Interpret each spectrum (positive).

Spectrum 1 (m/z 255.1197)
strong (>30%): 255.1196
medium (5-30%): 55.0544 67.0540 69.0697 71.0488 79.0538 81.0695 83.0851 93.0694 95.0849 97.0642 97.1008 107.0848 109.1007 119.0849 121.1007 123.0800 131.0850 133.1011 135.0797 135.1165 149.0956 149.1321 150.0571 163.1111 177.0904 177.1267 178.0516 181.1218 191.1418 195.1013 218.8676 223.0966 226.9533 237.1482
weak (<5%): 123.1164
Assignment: The ion is C11H20NaO5+. Another ion of the same compound would help confirm this. Confidence 0.97. RT = 7.4 min.
Peak formulas, by exact mass: 55.0544 = C4H7+ | 67.0540 = C5H7+ | 69.0697 = C5H9+ | 71.0488 = C4H7O+ | 79.0538 = C6H7+ | 81.0695 = C6H9+ | 83.0851 = C6H11+ | 93.0694 = C7H9+ | 95.0849 = C7H11+ | 97.0642 = C6H9O+ | 97.1008 = C7H13+ | 107.0848 = C8H11+ | 109.1007 = C8H13+ | 119.0849 = C9H11+ | 121.1007 = C9H13+ | 123.0800 = C8H11O+ | 123.1164 = C9H15+ | 131.0850 = C10H11+ | 133.1011 = C10H13+ | 135.0797 = C9H11O+ | 135.1165 = C10H15+ | 149.0956 = C10H13O+ | 163.1111 = C11H15O+ (loss of H5NaO4) | 177.0904 = C11H13O2+ (loss of H7NaO3) | 181.1218 = C11H17O2+ (loss of H3NaO3) | 195.1013 = C11H15O3+ (loss of H5NaO2) | 255.1196 = C11H20NaO5+ precursor

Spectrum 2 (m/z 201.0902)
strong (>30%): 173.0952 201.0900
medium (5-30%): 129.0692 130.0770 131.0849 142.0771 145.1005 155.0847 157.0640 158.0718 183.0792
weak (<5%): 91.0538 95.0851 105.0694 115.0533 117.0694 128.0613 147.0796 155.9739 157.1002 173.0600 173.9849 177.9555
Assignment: The ion is C13H13O2+. Confidence 1.00. RT = 7.5 min.
Peak formulas, by exact mass: 91.0538 = C7H7+ | 105.0694 = C8H9+ (loss of C5H4O2) | 117.0694 = C9H9+ (loss of C4H4O2) | 129.0692 = C10H9+ (loss of C3H4O2) | 130.0770 = C10H10+• | 131.0849 = C10H11+ (loss of C3H2O2) | 142.0771 = C11H10+• | 145.1005 = C11H13+ (loss of C2O2) | 155.0847 = C12H11+ (loss of CH2O2) | 157.0640 = C11H9O+ (loss of C2H4O) | 157.1002 = C12H13+ (loss of CO2) | 158.0718 = C11H10O+• | 173.0600 = C11H9O2+ (loss of C2H4) | 173.0952 = C12H13O+ (loss of CO) | 183.0792 = C13H11O+ (loss of H2O) | 201.0900 = C13H13O2+ precursor

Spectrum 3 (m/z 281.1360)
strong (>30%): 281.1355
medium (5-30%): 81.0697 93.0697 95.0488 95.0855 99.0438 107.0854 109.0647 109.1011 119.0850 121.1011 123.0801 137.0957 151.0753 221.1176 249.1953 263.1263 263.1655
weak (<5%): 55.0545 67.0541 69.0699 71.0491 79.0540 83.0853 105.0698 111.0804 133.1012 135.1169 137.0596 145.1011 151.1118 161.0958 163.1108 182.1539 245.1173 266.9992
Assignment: The ion is C13H22NaO5+. Another ion of the same compound would help confirm this. Confidence 0.96. RT = 7.5 min.
Peak formulas, by exact mass: 55.0545 = C4H7+ | 67.0541 = C5H7+ | 69.0699 = C5H9+ | 71.0491 = C4H7O+ | 79.0540 = C6H7+ | 81.0697 = C6H9+ | 83.0853 = C6H11+ | 93.0697 = C7H9+ | 95.0488 = C6H7O+ | 95.0855 = C7H11+ | 99.0438 = C5H7O2+ | 105.0698 = C8H9+ | 107.0854 = C8H11+ | 109.0647 = C7H9O+ | 109.1011 = C8H13+ | 111.0804 = C7H11O+ | 119.0850 = C9H11+ | 121.1011 = C9H13+ | 123.0801 = C8H11O+ | 133.1012 = C10H13+ | 135.1169 = C10H15+ | 137.0596 = C8H9O2+ | 137.0957 = C9H13O+ | 145.1011 = C11H13+ | 151.0753 = C9H11O2+ | 151.1118 = C10H15O+ | 161.0958 = C11H13O+ | 163.1108 = C11H15O+ | 281.1355 = C13H22NaO5+ precursor

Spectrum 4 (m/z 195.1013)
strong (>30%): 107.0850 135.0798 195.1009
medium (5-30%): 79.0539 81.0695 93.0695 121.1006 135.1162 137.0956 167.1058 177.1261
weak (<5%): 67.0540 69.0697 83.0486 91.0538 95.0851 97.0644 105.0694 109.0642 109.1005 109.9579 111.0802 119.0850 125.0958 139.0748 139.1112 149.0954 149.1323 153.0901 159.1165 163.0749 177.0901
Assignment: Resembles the [M+H]+ spectrum of 1-Oxo-ibuprofen (CC(C)C(=O)c1ccc(C(C)C(=O)O)cc1, m/z 221.1172); the precursor differs by -C2H2. That gives C11H14O3 ([M+H]+). The scaffold is a hypothesis. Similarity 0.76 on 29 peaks. RT = 7.6 min.
Peak formulas, by exact mass: 67.0540 = C5H7+ | 69.0697 = C5H9+ | 79.0539 = C6H7+ | 81.0695 = C6H9+ | 83.0486 = C5H7O+ | 91.0538 = C7H7+ | 93.0695 = C7H9+ | 95.0851 = C7H11+ | 97.0644 = C6H9O+ (loss of C5H6O2) | 105.0694 = C8H9+ (loss of C3H6O3) | 107.0850 = C8H11+ (loss of C3H4O3) | 109.0642 = C7H9O+ (loss of C4H6O2) | 109.1005 = C8H13+ (loss of C3H2O3) | 111.0802 = C7H11O+ (loss of C4H4O2) | 119.0850 = C9H11+ (loss of C2H4O3) | 121.1006 = C9H13+ (loss of C2H2O3) | 125.0958 = C8H13O+ (loss of C3H2O2) | 135.0798 = C9H11O+ (loss of C2H4O2) | 137.0956 = C9H13O+ (loss of C2H2O2) | 139.0748 = C8H11O2+ (loss of C3H4O) | 149.0954 = C10H13O+ (loss of CH2O2) | 153.0901 = C9H13O2+ (loss of C2H2O) | 195.1009 = C11H15O3+ precursor

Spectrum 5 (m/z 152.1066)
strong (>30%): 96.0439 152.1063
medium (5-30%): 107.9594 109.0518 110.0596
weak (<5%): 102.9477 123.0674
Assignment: The ion is C9H14NO+. Confidence 1.00. RT = 7.6 min.
Peak formulas, by exact mass: 96.0439 = C5H6NO+ (loss of C4H8) | 110.0596 = C6H8NO+ (loss of C3H6) | 152.1063 = C9H14NO+ precursor

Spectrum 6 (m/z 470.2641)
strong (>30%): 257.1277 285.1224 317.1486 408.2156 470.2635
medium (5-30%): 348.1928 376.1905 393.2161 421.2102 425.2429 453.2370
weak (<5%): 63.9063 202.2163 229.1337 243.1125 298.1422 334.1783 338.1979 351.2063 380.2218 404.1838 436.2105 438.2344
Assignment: The ion is C26H36N3O5+. Confidence 0.92. RT = 7.6 min.
Peak formulas, by exact mass: 243.1125 = C14H15N2O2+ | 257.1277 = C15H17N2O2+ | 285.1224 = C16H17N2O3+ | 317.1486 = C17H21N2O4+ | 376.1905 = C24H26NO3+ (loss of C2H10N2O2) | 380.2218 = C24H30NO3+ (loss of C2H6N2O2) | 393.2161 = C24H29N2O3+ (loss of C2H7NO2) | 408.2156 = C25H30NO4+ (loss of CH6N2O) | 421.2102 = C25H29N2O4+ (loss of CH7NO) | 425.2429 = C25H33N2O4+ (loss of CH3NO) | 453.2370 = C26H33N2O5+ (loss of NH3) | 470.2635 = C26H36N3O5+ precursor

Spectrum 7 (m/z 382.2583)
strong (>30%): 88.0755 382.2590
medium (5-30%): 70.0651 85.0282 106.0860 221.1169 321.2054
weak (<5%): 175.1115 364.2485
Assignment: Likely formula C21H35NO5 ([M+H]+, ion C21H36NO5+). Confidence 0.94. RT = 7.8 min.
Peak formulas, by exact mass: 70.0651 = C4H8N+ | 85.0282 = C4H5O2+ | 88.0755 = C4H10NO+ | 106.0860 = C4H12NO2+ | 221.1169 = C13H17O3+ | 321.2054 = C19H29O4+ (loss of C2H7NO) | 382.2590 = C21H36NO5+ precursor

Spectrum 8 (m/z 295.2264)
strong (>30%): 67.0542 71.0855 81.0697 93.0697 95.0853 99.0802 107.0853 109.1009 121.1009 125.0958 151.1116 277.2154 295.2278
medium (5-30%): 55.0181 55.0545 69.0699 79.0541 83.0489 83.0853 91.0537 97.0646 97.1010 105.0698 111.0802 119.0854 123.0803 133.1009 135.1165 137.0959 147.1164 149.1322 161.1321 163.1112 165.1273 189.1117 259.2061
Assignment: Lipid FA 18:3;O (C18H30O3, [M+H]+), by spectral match. Belongs to fatty acid. RT = 7.8 min.
Peak formulas, by exact mass: 55.0545 = C4H7+ | 67.0542 = C5H7+ | 69.0699 = C5H9+ | 71.0855 = C5H11+ | 79.0541 = C6H7+ | 81.0697 = C6H9+ | 83.0489 = C5H7O+ | 83.0853 = C6H11+ | 91.0537 = C7H7+ | 93.0697 = C7H9+ | 95.0853 = C7H11+ | 97.0646 = C6H9O+ | 97.1010 = C7H13+ | 99.0802 = C6H11O+ | 105.0698 = C8H9+ | 107.0853 = C8H11+ | 109.1009 = C8H13+ | 119.0854 = C9H11+ | 121.1009 = C9H13+ | 123.0803 = C8H11O+ | 125.0958 = C8H13O+ | 133.1009 = C10H13+ | 135.1165 = C10H15+ | 137.0959 = C9H13O+ | 147.1164 = C11H15+ | 149.1322 = C11H17+ | 151.1116 = C10H15O+ | 161.1321 = C12H17+ | 163.1112 = C11H15O+ | 165.1273 = C11H17O+ | 277.2154 = C18H29O2+ (loss of H2O) | 295.2278 = C18H31O3+ precursor

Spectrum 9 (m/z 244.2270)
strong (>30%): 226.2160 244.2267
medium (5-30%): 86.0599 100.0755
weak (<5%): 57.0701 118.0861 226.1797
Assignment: Likely formula C14H29NO2 ([M+H]+, ion C14H30NO2+). Confidence 0.94. RT = 7.8 min.
Peak formulas, by exact mass: 86.0599 = C4H8NO+ | 100.0755 = C5H10NO+ | 226.2160 = C14H28NO+ (loss of H2O) | 244.2267 = C14H30NO2+ precursor

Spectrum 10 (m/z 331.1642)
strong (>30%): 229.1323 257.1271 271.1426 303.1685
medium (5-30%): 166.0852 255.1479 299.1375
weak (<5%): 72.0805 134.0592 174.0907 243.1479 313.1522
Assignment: Likely formula C18H22N2O4 ([M+H]+, ion C18H23N2O4+). Confidence 0.87. RT = 7.9 min.
Peak formulas, by exact mass: 166.0852 = C9H12NO2+ | 229.1323 = C14H17N2O+ | 255.1479 = C16H19N2O+ (loss of C2H4O3) | 257.1271 = C15H17N2O2+ (loss of C3H6O2) | 271.1426 = C16H19N2O2+ (loss of C2H4O2) | 299.1375 = C17H19N2O3+ (loss of CH4O) | 303.1685 = C17H23N2O3+ (loss of CO)
Candidates for C18H22N2O4 [M+H]+, with the chance of each: CCC1=C(C)C(=O)NC1=Cc1[nH]c(C=O)c(CCC(=O)OC)c1C, p=0.30 | CCC1=C(C)C(=Cc2[nH]c(C=O)c(CCC(=O)OC)c2C)NC1=O, p=0.05 | other, p=0.65

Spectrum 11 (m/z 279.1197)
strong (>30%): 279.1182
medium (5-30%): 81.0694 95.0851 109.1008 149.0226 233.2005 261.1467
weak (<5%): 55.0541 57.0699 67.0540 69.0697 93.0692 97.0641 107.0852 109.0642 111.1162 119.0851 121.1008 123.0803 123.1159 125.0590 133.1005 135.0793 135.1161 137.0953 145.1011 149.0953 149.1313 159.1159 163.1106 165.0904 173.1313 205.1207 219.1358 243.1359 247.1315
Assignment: The ion is C13H20NaO5+. Another ion of the same compound would help confirm this. Confidence 0.97. RT = 8.0 min.
Peak formulas, by exact mass: 55.0541 = C4H7+ | 57.0699 = C4H9+ | 67.0540 = C5H7+ | 69.0697 = C5H9+ | 81.0694 = C6H9+ | 93.0692 = C7H9+ | 95.0851 = C7H11+ | 97.0641 = C6H9O+ | 107.0852 = C8H11+ | 109.0642 = C7H9O+ | 109.1008 = C8H13+ | 111.1162 = C8H15+ | 119.0851 = C9H11+ | 121.1008 = C9H13+ | 123.0803 = C8H11O+ | 123.1159 = C9H15+ | 125.0590 = C7H9O2+ | 133.1005 = C10H13+ | 135.0793 = C9H11O+ | 135.1161 = C10H15+ | 137.0953 = C9H13O+ | 145.1011 = C11H13+ | 149.0226 = C8H5O3+ | 149.0953 = C10H13O+ | 149.1313 = C11H17+ | 159.1159 = C12H15+ | 163.1106 = C11H15O+ | 165.0904 = C10H13O2+ | 279.1182 = C13H20NaO5+ precursor

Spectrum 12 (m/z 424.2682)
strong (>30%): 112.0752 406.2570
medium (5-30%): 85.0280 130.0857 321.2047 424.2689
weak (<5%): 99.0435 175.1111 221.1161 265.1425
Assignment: Likely formula C23H37NO6 ([M+H]+, ion C23H38NO6+). Confidence 0.72. RT = 8.0 min.
Peak formulas, by exact mass: 85.0280 = C4H5O2+ | 112.0752 = C6H10NO+ | 130.0857 = C6H12NO2+ | 265.1425 = C15H21O4+ | 321.2047 = C19H29O4+ | 406.2570 = C23H36NO5+ (loss of H2O) | 424.2689 = C23H38NO6+ precursor

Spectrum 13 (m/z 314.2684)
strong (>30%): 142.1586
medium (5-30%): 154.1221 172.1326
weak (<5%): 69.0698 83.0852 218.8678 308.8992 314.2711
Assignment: The ion is C18H36NO3+. Confidence 0.99. RT = 8.1 min.
Peak formulas, by exact mass: 69.0698 = C5H9+ | 142.1586 = C9H20N+ | 154.1221 = C9H16NO+ | 172.1326 = C9H18NO2+ | 314.2711 = C18H36NO3+ precursor

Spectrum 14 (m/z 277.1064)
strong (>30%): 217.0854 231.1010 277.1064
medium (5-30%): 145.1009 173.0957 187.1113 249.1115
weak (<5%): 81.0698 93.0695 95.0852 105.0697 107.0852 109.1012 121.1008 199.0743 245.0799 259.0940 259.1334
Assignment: The ion is C15H17O5+. Confidence 1.00. RT = 8.2 min.
Peak formulas, by exact mass: 145.1009 = C11H13+ | 173.0957 = C12H13O+ | 187.1113 = C13H15O+ (loss of C2H2O4) | 217.0854 = C13H13O3+ (loss of C2H4O2) | 231.1010 = C14H15O3+ (loss of CH2O2) | 249.1115 = C14H17O4+ (loss of CO) | 277.1064 = C15H17O5+ precursor

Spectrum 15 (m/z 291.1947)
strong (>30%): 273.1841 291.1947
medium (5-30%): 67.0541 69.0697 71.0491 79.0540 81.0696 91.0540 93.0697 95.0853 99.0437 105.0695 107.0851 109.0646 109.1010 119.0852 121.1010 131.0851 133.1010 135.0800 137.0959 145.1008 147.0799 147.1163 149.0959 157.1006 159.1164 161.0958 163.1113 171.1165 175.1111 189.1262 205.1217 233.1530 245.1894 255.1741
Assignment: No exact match. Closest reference: FA 18:2;O3 ([M+H-2H2O]+ 293.2111), shifted by -2.0157 (-H2). Ion formula C18H27O3+. Treat the relationship as a lead only. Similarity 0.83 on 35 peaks. RT = 8.2 min.
Peak formulas, by exact mass: 67.0541 = C5H7+ | 69.0697 = C5H9+ | 79.0540 = C6H7+ | 81.0696 = C6H9+ | 91.0540 = C7H7+ | 93.0697 = C7H9+ | 95.0853 = C7H11+ | 105.0695 = C8H9+ | 107.0851 = C8H11+ | 109.0646 = C7H9O+ | 109.1010 = C8H13+ | 119.0852 = C9H11+ | 121.1010 = C9H13+ | 131.0851 = C10H11+ | 133.1010 = C10H13+ | 135.0800 = C9H11O+ | 137.0959 = C9H13O+ | 145.1008 = C11H13+ | 147.0799 = C10H11O+ | 147.1163 = C11H15+ | 149.0959 = C10H13O+ | 157.1006 = C12H13+ | 159.1164 = C12H15+ | 161.0958 = C11H13O+ | 163.1113 = C11H15O+ | 171.1165 = C13H15+ | 245.1894 = C17H25O+ (loss of CH2O2) | 255.1741 = C18H23O+ (loss of 2 H2O) | 273.1841 = C18H25O2+ (loss of H2O) | 291.1947 = C18H27O3+ precursor

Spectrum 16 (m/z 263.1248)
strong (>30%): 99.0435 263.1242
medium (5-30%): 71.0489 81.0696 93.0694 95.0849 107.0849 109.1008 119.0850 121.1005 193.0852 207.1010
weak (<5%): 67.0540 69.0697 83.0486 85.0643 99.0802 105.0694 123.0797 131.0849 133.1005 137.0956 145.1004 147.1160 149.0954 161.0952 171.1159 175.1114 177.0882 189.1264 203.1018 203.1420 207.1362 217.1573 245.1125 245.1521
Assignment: Likely formula C13H20O4 ([M+Na]+, ion C13H20NaO4+). Confidence 0.99. RT = 8.4 min.
Peak formulas, by exact mass: 67.0540 = C5H7+ | 69.0697 = C5H9+ | 71.0489 = C4H7O+ | 81.0696 = C6H9+ | 83.0486 = C5H7O+ | 85.0643 = C5H9O+ | 93.0694 = C7H9+ | 95.0849 = C7H11+ | 99.0435 = C5H7O2+ | 99.0802 = C6H11O+ | 105.0694 = C8H9+ | 107.0849 = C8H11+ | 109.1008 = C8H13+ | 119.0850 = C9H11+ | 121.1005 = C9H13+ | 123.0797 = C8H11O+ | 131.0849 = C10H11+ | 133.1005 = C10H13+ | 137.0956 = C9H13O+ | 145.1004 = C11H13+ | 147.1160 = C11H15+ | 149.0954 = C10H13O+ | 161.0952 = C11H13O+ | 171.1159 = C13H15+ (loss of H5NaO4) | 175.1114 = C12H15O+ (loss of CH5NaO3) | 177.0882 = C9H14NaO2+ (loss of C4H6O2) | 189.1264 = C13H17O+ (loss of H3NaO3) | 193.0852 = C11H13O3+ (loss of C2H7NaO) | 207.1010 = C12H15O3+ (loss of CH5NaO) | 263.1242 = C13H20NaO4+ precursor

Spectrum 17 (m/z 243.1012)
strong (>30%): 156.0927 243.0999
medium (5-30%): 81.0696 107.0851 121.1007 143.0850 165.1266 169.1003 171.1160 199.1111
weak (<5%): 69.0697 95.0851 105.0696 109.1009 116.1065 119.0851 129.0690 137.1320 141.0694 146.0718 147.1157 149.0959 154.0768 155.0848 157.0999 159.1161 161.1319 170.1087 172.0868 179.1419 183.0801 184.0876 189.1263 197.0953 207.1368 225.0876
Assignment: The ion is C15H15O3+. Confidence 1.00. RT = 8.4 min.
Peak formulas, by exact mass: 69.0697 = C5H9+ | 81.0696 = C6H9+ | 95.0851 = C7H11+ | 105.0696 = C8H9+ | 107.0851 = C8H11+ | 119.0851 = C9H11+ | 129.0690 = C10H9+ | 141.0694 = C11H9+ | 143.0850 = C11H11+ | 146.0718 = C10H10O+• | 155.0848 = C12H11+ (loss of C3H4O3) | 156.0927 = C12H12+• | 157.0999 = C12H13+ (loss of C3H2O3) | 159.1161 = C12H15+ (loss of C3O3) | 169.1003 = C13H13+ (loss of C2H2O3) | 171.1160 = C13H15+ (loss of C2O3) | 183.0801 = C13H11O+ (loss of C2H4O2) | 184.0876 = C13H12O+• | 197.0953 = C14H13O+ (loss of CH2O2) | 199.1111 = C14H15O+ (loss of CO2) | 243.0999 = C15H15O3+ precursor

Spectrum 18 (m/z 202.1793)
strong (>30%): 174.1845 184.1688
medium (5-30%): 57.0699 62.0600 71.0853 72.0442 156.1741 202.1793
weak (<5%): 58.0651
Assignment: Likely formula C11H23NO2 ([M+H]+, ion C11H24NO2+). Likely class: Carboxylic acids and derivatives. Confidence 0.99. RT = 8.6 min.
Peak formulas, by exact mass: 57.0699 = C4H9+ | 62.0600 = C2H8NO+ | 71.0853 = C5H11+ | 72.0442 = C3H6NO+ | 156.1741 = C10H22N+ (loss of CH2O2) | 174.1845 = C10H24NO+ (loss of CO) | 184.1688 = C11H22NO+ (loss of H2O) | 202.1793 = C11H24NO2+ precursor
Candidates for C11H23NO2 [M+H]+, with the chance of each: CCCCCCCCN(C=O)CCO (in silico), p=0.19 | other, p=0.81

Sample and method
Source given for the study: environmental samples
Method: laboratory 16
Extract: PPL solid-phase extraction
Material: algae extract
Title: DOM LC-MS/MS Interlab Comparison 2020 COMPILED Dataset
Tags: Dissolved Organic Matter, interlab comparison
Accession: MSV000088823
